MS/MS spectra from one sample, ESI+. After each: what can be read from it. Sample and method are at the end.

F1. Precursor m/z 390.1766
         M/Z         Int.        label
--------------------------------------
      71.086          128     C5H11+
      85.029          109    C4H5O2+
      98.097          433
      99.045          133    C5H7O2+
     137.060          104    C8H9O2+
     149.024          999    C8H5O3+
     158.118           88  C8H16NO2+
     167.035          122    C8H7O4+
     211.097          289 C11H15O4+ (loss of C6H13NO5)
     228.168          141
Ion formula C17H28NO9+; adduct and structure open. (p = 0.95). It comes off at 8.8 min.

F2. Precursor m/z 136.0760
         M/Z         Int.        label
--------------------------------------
      55.019          189 C3H3O+ (loss of C5H7N)
      79.055          259 C6H7+ (loss of C2H3NO)
      81.071          857 C6H9+ (loss of C2HNO)
      91.055          357 C7H7+ (loss of CH3NO)
      94.042          178    C6H6O+•
      95.086          205
     109.065          283 C7H9O+ (loss of HCN)
     109.077          190
     122.037          558
     136.076          999 C8H10NO+ (precursor)
Ion formula C8H10NO+; adduct and structure open. (p = 1.00). It comes off at 8.8 min.

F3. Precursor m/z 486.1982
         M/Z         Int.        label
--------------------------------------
      72.082          340    C4H10N+
      84.082          382    C5H10N+
      86.097          440    C5H12N+
      91.055          247      C7H7+
     125.048          311  C6H7NO2+•
     180.102          398 C10H14NO2+
     450.177          770 C22H28NO9+ (loss of 2 H2O)
     468.188          999 C22H30NO10+ (loss of H2O)
     469.192          317
     486.193          368
C22H32NO11+; most likely C22H31NO11 as [M+H]+. No structure assigned. (p = 0.93). It comes off at 8.8 min.

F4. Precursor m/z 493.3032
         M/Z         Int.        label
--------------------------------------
      72.082          744    C4H10N+
      86.097          999    C5H12N+
      87.100           56
     171.150          329  C9H19N2O+
     182.082           48  C9H12NO3+
     199.145          294 C10H19N2O2+
     295.166          420 C15H23N2O4+ (loss of C10H18N2O2)
     296.169           83
     312.229          213 C16H30N3O3+ (loss of C9H11NO3)
     493.304          102 C25H41N4O6+ (precursor)
C25H41N4O6+; most likely C25H40N4O6 as [M+H]+. No structure assigned. (p = 1.00). It comes off at 8.8 min.
Possible structures for C25H40N4O6 [M+H]+ (probability): CCC(C)C(NC(=O)C(NC(=O)C(N)C(C)C)C(C)C)C(=O)NC(Cc1ccc(O)cc1)C(=O)O (in silico), p=13%; CC(C)CC(NC(=O)C(NC(=O)C(N)C(C)C)C(C)C)C(=O)NC(Cc1ccc(O)cc1)C(=O)O (in silico), p=4%; something else, p=83%

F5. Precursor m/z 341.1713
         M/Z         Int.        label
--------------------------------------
      70.066          385     C4H8N+
      85.029          276    C4H5O2+
      86.097          166    C5H12N+
     137.060          399    C8H9O2+
     144.081          999 C10H10N+ (loss of C6H15NO6)
     145.085          146
     162.092          980 C10H12NO+ (loss of C6H13NO5)
     187.076          171 C12H11O2+ (loss of C4H14N2O4)
     229.155          215 C11H21N2O3+ (loss of C5H4O3)
     323.129          178
C16H25N2O6+; most likely C16H21NO6 as [M+NH4]+. No structure assigned. (p = 0.94). It comes off at 8.8 min.
Possible structures for C16H21NO6 [M+NH4]+ (probability): OCC1OC(OCCc2c[nH]c3ccccc23)C(O)C(O)C1O, p=10%; OCCc1cn(C2OC(CO)C(O)C(O)C2O)c2ccccc12 (in silico), p=3%; something else, p=87%

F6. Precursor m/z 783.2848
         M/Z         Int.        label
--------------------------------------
     191.032           11
     206.056          268 C9H11NaO4+•
     207.060           28
     403.138          999 C19H24NaO8+
     404.141          215
Ion formula C38H48NaO16+; adduct and structure open. (p = 0.96). It comes off at 8.8 min.

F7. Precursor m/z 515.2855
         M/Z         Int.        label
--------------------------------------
      84.082           25    C5H10N+
     140.068           34 C5H11NNaO2+
     150.053           49 C6H9NNaO2+
     154.084           60 C6H13NNaO2+
     239.137          272
     240.140           32
     306.216          101 C15H29N3NaO2+
     352.222          394 C16H31N3NaO4+ (loss of C9H9NO2)
     353.225           85
     515.286          999 C25H40N4NaO6+ (precursor)
C25H40N4NaO6+; most likely C25H40N4O6 as [M+Na]+. No structure assigned. (p = 0.99). It comes off at 8.8 min.

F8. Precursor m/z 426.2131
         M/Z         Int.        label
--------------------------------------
      70.066           90
      97.066           68     C6H9O+
     121.065          325     C8H9O+
     123.045           74    C7H7O2+
     127.076          469   C7H11O2+
     155.071          207   C8H11O3+
     179.071           61  C10H11O3+
     183.066          999   C9H11O4+
     184.069          107
     426.213          139 C21H32NO8+ (precursor)
C21H32NO8+; most likely C21H28O8 as [M+NH4]+. No structure assigned. (p = 0.99). It comes off at 8.7 min.
Possible structures for C21H28O8 [M+NH4]+ (probability): CCOC(c1ccc(O)c(OC)c1)C(CO)Oc1c(OC)cc(CO)cc1OC (in silico), p=17%; something else, p=83%

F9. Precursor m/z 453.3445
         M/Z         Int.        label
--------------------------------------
      96.082          238    C6H10N+
     113.108          192   C6H13N2+
     114.092          602   C6H12NO+
     128.071          118  C6H10NO2+
     181.051          204    C9H9O4+
     207.065          116  C11H11O4+
     209.165          406 C12H21N2O+
     322.250          249
     435.334          241 C24H43N4O3+ (loss of H2O)
     453.345          999 C24H45N4O4+ (precursor)
Ion formula C24H45N4O4+; adduct and structure open. Likely class: Lactams. (p = 0.99). It comes off at 8.8 min.

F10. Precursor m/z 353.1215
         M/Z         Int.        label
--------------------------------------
      69.034           38     C4H5O+
      85.029           43    C4H5O2+
      97.029           48    C5H5O2+
     127.039           97    C6H7O3+
     145.050           62    C6H9O4+
     190.061           92 C9H11NaO3+•
     191.069           93 C9H12NaO3+ (loss of C6H10O5)
     231.051           71 C9H11O7+ (loss of C6H11NaO)
     249.061           61 C9H13O8+ (loss of C6H9Na)
     353.121          999 C15H22NaO8+ (precursor)
C15H22NaO8+; most likely C15H22O8 as [M+Na]+. No structure assigned. (p = 0.99). It comes off at 8.8 min.

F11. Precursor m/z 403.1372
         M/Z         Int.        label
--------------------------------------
      85.029           50    C4H5O2+
      86.097           28
     107.050           86     C7H7O+
     109.029           25    C6H5O2+
     137.060          230    C8H9O2+
     187.145           25
     206.056          337 C9H11NaO4+•
     207.061           27
     280.111           23
     403.139          999 C19H24NaO8+ (precursor)
C19H24NaO8+; most likely C19H24O8 as [M+Na]+. No structure assigned. (p = 0.98). It comes off at 8.8 min.

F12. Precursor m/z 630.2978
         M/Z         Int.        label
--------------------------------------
      85.029          158    C4H5O2+
     121.065          246     C8H9O+
     193.123          123  C12H17O2+
     211.134          126  C12H19O3+
     217.123          352  C14H17O2+
     235.134          265  C14H19O3+
     253.144          395  C14H21O4+
     271.155          202  C14H23O5+
     289.165          999  C14H25O6+
     290.169          156
C26H48NO16+; most likely C26H44O16 as [M+NH4]+. No structure assigned. (p = 0.98). It comes off at 8.8 min.
Possible structures for C26H44O16 [M+NH4]+ (probability): CC(CC=CCC(C)C(CC(=O)O)OC1OC(CO)C(O)C(O)C1O)C(CC(=O)O)OC1OC(CO)C(O)C(O)C1O, p=17%; something else, p=83%

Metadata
Sample origin: Cyrtopodium glutiniferum
Acquired on: Q Exactive Plus
Preparation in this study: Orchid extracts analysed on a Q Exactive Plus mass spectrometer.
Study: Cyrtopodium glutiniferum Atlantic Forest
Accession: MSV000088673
